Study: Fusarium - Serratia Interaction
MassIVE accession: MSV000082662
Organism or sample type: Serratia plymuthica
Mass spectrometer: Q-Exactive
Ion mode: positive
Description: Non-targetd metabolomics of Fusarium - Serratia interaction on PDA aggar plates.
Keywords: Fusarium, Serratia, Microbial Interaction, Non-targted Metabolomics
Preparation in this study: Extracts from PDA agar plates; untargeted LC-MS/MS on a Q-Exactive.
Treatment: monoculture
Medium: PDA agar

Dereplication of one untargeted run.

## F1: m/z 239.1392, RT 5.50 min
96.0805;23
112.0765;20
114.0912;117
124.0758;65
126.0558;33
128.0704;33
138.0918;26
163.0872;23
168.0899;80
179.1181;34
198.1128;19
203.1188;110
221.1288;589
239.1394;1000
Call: Composition C12H19N2O3+; not identified further.
Annotated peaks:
- 114.0912 C6H12NO+
- 124.0758 C7H10NO+
- 126.0558 C6H8NO2+
- 128.0704 C6H10NO2+
- 138.0918 C8H12NO+
- 168.0899 C8H12N2O2+•
- 179.1181 C10H15N2O+ loss of C2H4O2
- 203.1188 C12H15N2O+ loss of 2 H2O
- 221.1288 C12H17N2O2+ loss of H2O
- 239.1394 precursor

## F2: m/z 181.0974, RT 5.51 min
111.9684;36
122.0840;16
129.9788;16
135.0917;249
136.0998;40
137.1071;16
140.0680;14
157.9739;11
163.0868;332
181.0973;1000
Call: Composition C9H13N2O2+; not identified further.
Annotated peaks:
- 135.0917 C8H11N2+ loss of CH2O2
- 136.0998 C8H12N2+•
- 137.1071 C8H13N2+ loss of CO2
- 163.0868 C9H11N2O+ loss of H2O
- 181.0973 precursor

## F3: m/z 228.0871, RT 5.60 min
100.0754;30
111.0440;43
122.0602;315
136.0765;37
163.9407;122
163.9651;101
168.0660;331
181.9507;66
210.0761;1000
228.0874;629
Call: C10H14NO5+; most likely C10H13NO5 as [M+H]+. No structure assigned.
Annotated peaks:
- 111.0440 C6H7O2+
- 122.0602 C7H8NO+
- 168.0660 C8H10NO3+ loss of C2H4O2
- 210.0761 C10H12NO4+ loss of H2O
- 228.0874 precursor

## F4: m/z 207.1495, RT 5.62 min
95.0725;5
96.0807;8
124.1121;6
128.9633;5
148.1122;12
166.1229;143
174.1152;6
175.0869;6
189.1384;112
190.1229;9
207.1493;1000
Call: Composition C12H19N2O+; not identified further.
Annotated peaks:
- 96.0807 C6H10N+
- 148.1122 C10H14N+ loss of C2H5NO
- 166.1229 C10H16NO+ loss of C2H3N
- 189.1384 C12H17N2+ loss of H2O
- 190.1229 C12H16NO+ loss of NH3
- 207.1493 precursor

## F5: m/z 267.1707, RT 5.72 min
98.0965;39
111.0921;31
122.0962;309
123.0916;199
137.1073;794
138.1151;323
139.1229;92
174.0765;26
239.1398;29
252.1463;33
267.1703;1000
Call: Tentative composition C14H23N2O3+.
Annotated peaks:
- 98.0965 C6H12N+
- 122.0962 C8H12N+
- 123.0916 C7H11N2+
- 137.1073 C8H13N2+
- 139.1229 C8H15N2+
- 267.1703 precursor

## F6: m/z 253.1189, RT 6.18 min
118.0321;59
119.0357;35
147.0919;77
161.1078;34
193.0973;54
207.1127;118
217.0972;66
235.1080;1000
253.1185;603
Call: C12H17N2O4+; most likely C12H16N2O4 as [M+H]+. No structure assigned.
Annotated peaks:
- 147.0919 C9H11N2+
- 193.0973 C10H13N2O2+ loss of C2H4O2
- 207.1127 C11H15N2O2+ loss of CH2O2
- 217.0972 C12H13N2O2+ loss of 2 H2O
- 235.1080 C12H15N2O3+ loss of H2O
- 253.1185 precursor
Ranked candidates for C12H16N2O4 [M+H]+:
- 0.19 3-ethyl-2,5-pyrazinedipropanoic acid, CCc1nc(CCC(=O)O)cnc1CCC(=O)O
- 0.13 Cc1nc(CCC(=O)O)c(C)nc1CCC(=O)O
- 0.05 OCC1Cc2nc3c(nc2CO1)C(CO)OCC3
- 0.63 something else

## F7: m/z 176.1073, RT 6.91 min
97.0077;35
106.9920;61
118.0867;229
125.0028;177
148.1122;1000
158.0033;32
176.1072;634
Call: Composition C11H14NO+; not identified further.
Annotated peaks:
- 148.1122 C10H14N+ loss of CO
- 176.1072 precursor

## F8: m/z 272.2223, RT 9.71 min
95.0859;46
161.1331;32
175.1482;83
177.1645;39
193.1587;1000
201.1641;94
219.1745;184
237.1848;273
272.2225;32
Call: C15H30NO3+; most likely C15H26O3 as [M+NH4]+. No structure assigned.
Annotated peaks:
- 95.0859 C7H11+
- 175.1482 C13H19+ loss of C2H11NO3
- 193.1587 C13H21O+ loss of C2H9NO2
- 201.1641 C15H21+ loss of H9NO3
- 219.1745 C15H23O+ loss of 2 H2O + NH3
- 237.1848 C15H25O2+ loss of H2O + NH3
- 272.2225 precursor

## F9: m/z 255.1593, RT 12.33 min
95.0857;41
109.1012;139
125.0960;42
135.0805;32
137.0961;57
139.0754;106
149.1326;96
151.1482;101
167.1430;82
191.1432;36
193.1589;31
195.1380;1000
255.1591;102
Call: Composition C14H23O4+; not identified further.
Annotated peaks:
- 95.0857 C7H11+
- 109.1012 C8H13+
- 125.0960 C8H13O+
- 137.0961 C9H13O+
- 139.0754 C8H11O2+
- 149.1326 C11H17+
- 151.1482 C11H19+
- 167.1430 C11H19O+ loss of C3H4O3
- 195.1380 C12H19O2+ loss of C2H4O2
- 255.1591 precursor

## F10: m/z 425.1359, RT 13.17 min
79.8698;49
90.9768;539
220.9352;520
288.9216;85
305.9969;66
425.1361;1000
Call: No confident match or formula.

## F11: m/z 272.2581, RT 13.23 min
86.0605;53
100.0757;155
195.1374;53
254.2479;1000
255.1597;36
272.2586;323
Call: C16H34NO2+; most likely C16H33NO2 as [M+H]+. No structure assigned.
Annotated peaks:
- 86.0605 C4H8NO+
- 100.0757 C5H10NO+
- 254.2479 C16H32NO+ loss of H2O
- 272.2586 precursor
Ranked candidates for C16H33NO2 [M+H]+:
- 0.11 CCCCCCCCCCCCN1CCOC(O)C1 (in silico)
- 0.89 something else

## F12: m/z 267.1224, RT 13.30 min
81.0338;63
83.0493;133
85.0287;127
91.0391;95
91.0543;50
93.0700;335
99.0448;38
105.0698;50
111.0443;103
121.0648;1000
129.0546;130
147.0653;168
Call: Composition C14H19O5+; not identified further.
Annotated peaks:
- 81.0338 C5H5O+
- 83.0493 C5H7O+
- 85.0287 C4H5O2+
- 91.0391 C3H7O3+
- 91.0543 C7H7+
- 93.0700 C7H9+
- 105.0698 C8H9+
- 111.0443 C6H7O2+
- 121.0648 C8H9O+
- 129.0546 C6H9O3+
- 147.0653 C6H11O4+

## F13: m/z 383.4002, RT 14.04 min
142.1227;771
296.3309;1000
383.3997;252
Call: C24H51N2O+; most likely C24H50N2O as [M+H]+. No structure assigned.
Annotated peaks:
- 142.1227 C8H16NO+
- 296.3309 C20H42N+ loss of C4H9NO
- 383.3997 precursor

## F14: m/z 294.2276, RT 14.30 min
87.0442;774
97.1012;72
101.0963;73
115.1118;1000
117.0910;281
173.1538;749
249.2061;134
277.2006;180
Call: C14H32NO5+; most likely C14H28O5 as [M+NH4]+. No structure assigned.
Annotated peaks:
- 87.0442 C4H7O2+
- 97.1012 C7H13+
- 101.0963 C6H13O+
- 115.1118 C7H15O+
- 117.0910 C6H13O2+
- 173.1538 C10H21O2+
- 249.2061 C13H29O4+ loss of CH3NO
- 277.2006 C14H29O5+ loss of NH3
Ranked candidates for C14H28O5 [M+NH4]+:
- 0.09 2-[2-(2-butoxypropoxy)propoxy]propyl formate, CCCCOC(C)COC(C)COC(C)COC=O
- 0.07 CCCCOCC(C)OCC(C)OCC(C)OC=O (in silico)
- 0.03 CCCCOCCCOCCCOCCCOC=O (in silico)
- 0.03 2-[2-(2-butan-2-yloxypropoxy)propoxy]propyl formate, CCC(C)OC(C)COC(C)COC(C)COC=O
- 0.78 something else

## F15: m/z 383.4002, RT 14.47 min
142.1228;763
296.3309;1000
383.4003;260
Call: C24H51N2O+; most likely C24H50N2O as [M+H]+. No structure assigned.
Annotated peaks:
- 142.1228 C8H16NO+
- 296.3309 C20H42N+ loss of C4H9NO
- 383.4003 precursor

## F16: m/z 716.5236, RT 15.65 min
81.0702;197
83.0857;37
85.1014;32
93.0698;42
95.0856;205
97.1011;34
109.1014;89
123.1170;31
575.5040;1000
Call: Level 3: PE 34:2 | C39H74NO8P | [M+H]+. Only the total of carbons and double bonds is known.
Annotated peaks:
- 81.0702 C6H9+
- 93.0698 C7H9+
- 95.0856 C7H11+
- 109.1014 C8H13+
- 575.5040 C37H67O4+

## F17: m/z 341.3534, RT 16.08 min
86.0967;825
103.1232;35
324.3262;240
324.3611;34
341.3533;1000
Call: C21H45N2O+; most likely C21H44N2O as [M+H]+. No structure assigned.
Annotated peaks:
- 86.0967 C5H12N+
- 103.1232 C5H15N2+
- 324.3262 C21H42NO+ loss of NH3
- 341.3533 precursor
Ranked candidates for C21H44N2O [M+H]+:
- 0.11 N-(5-aminopentyl)hexadecanamide, CCCCCCCCCCCCCCCC(=O)NCCCCCN (in silico)
- 0.89 something else

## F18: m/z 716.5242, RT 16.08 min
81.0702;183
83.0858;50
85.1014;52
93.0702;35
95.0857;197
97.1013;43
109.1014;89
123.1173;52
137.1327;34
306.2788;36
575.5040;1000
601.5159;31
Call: Level 3: PE 34:2 | C39H74NO8P | [M+H]+. Sum composition; the individual chains are not resolved.
Annotated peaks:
- 81.0702 C6H9+
- 83.0858 C6H11+
- 85.1014 C6H13+
- 95.0857 C7H11+
- 97.1013 C7H13+
- 109.1014 C8H13+
- 123.1173 C9H15+
- 575.5040 C37H67O4+

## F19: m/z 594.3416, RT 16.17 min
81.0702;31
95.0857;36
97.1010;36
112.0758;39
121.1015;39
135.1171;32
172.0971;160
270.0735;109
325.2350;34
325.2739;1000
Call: C28H53NO10P+; most likely C28H52NO10P as [M+H]+. No structure assigned.
Annotated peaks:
- 172.0971 C8H14NO3+
- 270.0735 C8H17NO7P+
- 325.2739 C20H37O3+
Ranked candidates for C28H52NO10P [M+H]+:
- 0.48 CCCCCCCC=CCCCCCCCC(=O)OCC(O)COP(=O)(O)OCC(NC(=O)CCCC)C(=O)O
- 0.04 CCCCCCCC=CCCCCCCCC(=O)OCC(O)COP(=O)(O)OCCNC(=O)CCCCC(=O)O (in silico)
- 0.48 something else

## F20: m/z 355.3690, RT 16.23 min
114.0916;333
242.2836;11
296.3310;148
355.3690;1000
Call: Composition C22H47N2O+; not identified further.
Annotated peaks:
- 114.0916 C6H12NO+
- 296.3310 C20H42N+ loss of C2H5NO
- 355.3690 precursor

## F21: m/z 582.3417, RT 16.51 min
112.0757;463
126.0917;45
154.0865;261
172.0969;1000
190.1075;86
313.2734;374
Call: Composition C27H53NO10P+; not identified further. Class: Glycerophospholipids.
Annotated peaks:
- 112.0757 C6H10NO+
- 126.0917 C7H12NO+
- 154.0865 C8H12NO2+
- 172.0969 C8H14NO3+
- 190.1075 C8H16NO4+
- 313.2734 C19H37O3+

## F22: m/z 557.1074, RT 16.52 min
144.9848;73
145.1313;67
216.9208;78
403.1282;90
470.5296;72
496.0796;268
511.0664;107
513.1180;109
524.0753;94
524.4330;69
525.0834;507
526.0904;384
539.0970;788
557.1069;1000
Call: Composition C30H21O11+; not identified further.
Annotated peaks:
- 496.0796 C28H16O9+•
- 511.0664 C28H15O10+ loss of C2H6O
- 513.1180 C29H21O9+ loss of CO2
- 524.0753 C29H16O10+•
- 525.0834 C29H17O10+ loss of CH4O
- 526.0904 C29H18O10+•
- 539.0970 C30H19O10+ loss of H2O
- 557.1069 precursor

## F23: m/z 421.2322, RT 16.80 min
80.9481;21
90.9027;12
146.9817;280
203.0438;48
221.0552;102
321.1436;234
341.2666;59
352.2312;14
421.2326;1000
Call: C18H39NaO7P+; most likely C18H39O7P as [M+Na]+. No structure assigned.
Annotated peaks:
- 146.9817 C2H5NaO4P+
- 203.0438 C6H13NaO4P+
- 221.0552 C6H15NaO5P+
- 321.1436 C12H27NaO6P+
- 341.2666 C18H38NaO4+ loss of HPO3
- 421.2326 precursor
Ranked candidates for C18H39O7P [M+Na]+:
- 0.17 Tri(butoxyethyl)phosphate, CCCCOCCOP(=O)(OCCOCCCC)OCCOCCCC
- 0.83 something else

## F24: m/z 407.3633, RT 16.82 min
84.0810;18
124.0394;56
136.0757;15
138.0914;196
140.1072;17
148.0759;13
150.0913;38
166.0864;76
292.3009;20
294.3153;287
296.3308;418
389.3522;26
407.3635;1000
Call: C25H47N2O2+; most likely C25H46N2O2 as [M+H]+. No structure assigned.
Annotated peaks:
- 84.0810 C5H10N+
- 124.0394 C6H6NO2+
- 138.0914 C8H12NO+
- 140.1072 C8H14NO+
- 150.0913 C9H12NO+
- 166.0864 C9H12NO2+
- 292.3009 C20H38N+
- 294.3153 C20H40N+
- 296.3308 C20H42N+
- 389.3522 C25H45N2O+ loss of H2O
- 407.3635 precursor
Ranked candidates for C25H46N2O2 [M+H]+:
- 0.13 CCCCCCCCCCCCCCCCNCCCCNc1c(C)c(=O)c1=O (in silico)
- 0.87 something else

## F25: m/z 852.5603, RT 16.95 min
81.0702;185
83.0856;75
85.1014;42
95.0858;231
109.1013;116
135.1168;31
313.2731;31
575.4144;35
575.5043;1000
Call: Level 3: PI 34:2 | C43H79O13P | [M+NH4]+.
Annotated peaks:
- 81.0702 C6H9+
- 83.0856 C6H11+
- 85.1014 C6H13+
- 95.0858 C7H11+
- 109.1013 C8H13+
- 575.5043 C37H67O4+

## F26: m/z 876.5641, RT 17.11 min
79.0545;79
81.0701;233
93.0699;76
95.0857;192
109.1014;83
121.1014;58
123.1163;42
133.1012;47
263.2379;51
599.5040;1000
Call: [M+NH4]+ of PI 36:4, C45H79O13P (rule-based lipid annotation). Only the total of carbons and double bonds is known.
Annotated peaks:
- 79.0545 C6H7+
- 81.0701 C6H9+
- 93.0699 C7H9+
- 95.0857 C7H11+
- 109.1014 C8H13+
- 121.1014 C9H13+
- 123.1163 C9H15+
- 133.1012 C10H13+
- 263.2379 C18H31O+
- 599.5040 C39H67O4+

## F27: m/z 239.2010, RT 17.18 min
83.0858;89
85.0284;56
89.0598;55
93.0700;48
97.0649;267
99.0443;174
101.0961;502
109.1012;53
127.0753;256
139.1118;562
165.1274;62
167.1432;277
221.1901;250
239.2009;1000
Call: Composition C15H27O2+; not identified further.
Annotated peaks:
- 83.0858 C6H11+
- 85.0284 C4H5O2+
- 93.0700 C7H9+
- 97.0649 C6H9O+
- 99.0443 C5H7O2+
- 101.0961 C6H13O+
- 109.1012 C8H13+
- 127.0753 C7H11O2+
- 139.1118 C9H15O+
- 165.1274 C11H17O+ loss of C4H10O
- 167.1432 C11H19O+ loss of C4H8O
- 221.1901 C15H25O+ loss of H2O
- 239.2009 precursor

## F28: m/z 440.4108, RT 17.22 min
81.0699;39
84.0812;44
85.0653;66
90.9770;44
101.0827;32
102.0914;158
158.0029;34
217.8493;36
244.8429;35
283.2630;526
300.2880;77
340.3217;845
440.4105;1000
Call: C27H54NO3+; most likely C27H53NO3 as [M+H]+. No structure assigned.
Annotated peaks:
- 81.0699 C6H9+
- 84.0812 C5H10N+
- 85.0653 C5H9O+
- 102.0914 C5H12NO+
- 283.2630 C18H35O2+
- 340.3217 C21H42NO2+
- 440.4105 precursor
Ranked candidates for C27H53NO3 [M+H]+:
- 0.20 CCCCCCCCCCCCCCCC(=O)OCCN1C(C)(C)CC(O)CC1(C)C (in silico)
- 0.80 something else

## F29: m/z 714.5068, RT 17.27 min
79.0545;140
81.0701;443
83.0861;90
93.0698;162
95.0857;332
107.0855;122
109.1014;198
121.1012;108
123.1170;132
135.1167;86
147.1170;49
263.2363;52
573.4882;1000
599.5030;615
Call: phosphatidylethanolamine; PE 34:3; C39H72NO8P; [M+H]+.
Annotated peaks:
- 79.0545 C6H7+
- 81.0701 C6H9+
- 83.0861 C6H11+
- 93.0698 C7H9+
- 95.0857 C7H11+
- 107.0855 C8H11+
- 109.1014 C8H13+
- 121.1012 C9H13+
- 123.1170 C9H15+
- 135.1167 C10H15+
- 147.1170 C11H15+
- 263.2363 C18H31O+
- 573.4882 C37H65O4+

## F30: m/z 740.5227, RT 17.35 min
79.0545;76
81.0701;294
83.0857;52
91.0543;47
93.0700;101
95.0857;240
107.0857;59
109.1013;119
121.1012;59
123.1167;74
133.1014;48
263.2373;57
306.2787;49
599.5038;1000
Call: Fragments are those of a phosphatidylethanolamine. Mass fits PE 36:4, C41H74NO8P, as [M+H]+. Sum composition; the individual chains are not resolved.
Annotated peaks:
- 79.0545 C6H7+
- 81.0701 C6H9+
- 83.0857 C6H11+
- 91.0543 C7H7+
- 93.0700 C7H9+
- 95.0857 C7H11+
- 107.0857 C8H11+
- 109.1013 C8H13+
- 121.1012 C9H13+
- 123.1167 C9H15+
- 133.1014 C10H13+
- 263.2373 C18H31O+
- 306.2787 C20H36NO+
- 599.5038 C39H67O4+

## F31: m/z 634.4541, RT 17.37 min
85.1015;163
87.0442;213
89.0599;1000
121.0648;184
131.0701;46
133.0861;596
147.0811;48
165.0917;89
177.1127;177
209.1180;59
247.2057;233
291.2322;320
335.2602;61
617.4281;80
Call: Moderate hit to Nonoxynol-9, CCCCCCCCCc1ccc(OCCOCCOCCOCCOCCOCCOCCOCCOCCO)cc1; C33H60O10 as [M+NH4]+. The formula is firmer than the structure.
Annotated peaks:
- 85.1015 C6H13+
- 87.0442 C4H7O2+
- 89.0599 C4H9O2+
- 121.0648 C8H9O+
- 131.0701 C6H11O3+
- 133.0861 C6H13O3+
- 147.0811 C10H11O+
- 165.0917 C10H13O2+
- 177.1127 C8H17O4+
- 209.1180 C12H17O3+
- 247.2057 C17H27O+
- 291.2322 C19H31O2+
- 335.2602 C21H35O3+
- 617.4281 C33H61O10+ loss of NH3

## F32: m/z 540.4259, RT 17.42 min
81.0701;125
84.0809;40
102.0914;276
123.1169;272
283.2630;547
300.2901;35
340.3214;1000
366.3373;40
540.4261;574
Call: Composition C31H58NO6+; not identified further.
Annotated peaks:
- 81.0701 C6H9+
- 84.0809 C5H10N+
- 102.0914 C5H12NO+
- 123.1169 C9H15+
- 283.2630 C18H35O2+
- 340.3214 C21H42NO2+
- 540.4261 precursor

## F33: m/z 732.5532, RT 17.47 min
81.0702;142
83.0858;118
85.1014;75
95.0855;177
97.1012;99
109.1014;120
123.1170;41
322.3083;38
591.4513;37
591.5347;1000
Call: [M+H]+ of PE 35:1, C40H78NO8P (rule-based lipid annotation).
Annotated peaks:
- 81.0702 C6H9+
- 83.0858 C6H11+
- 85.1014 C6H13+
- 95.0855 C7H11+
- 97.1012 C7H13+
- 109.1014 C8H13+
- 123.1170 C9H15+
- 591.5347 C38H71O4+
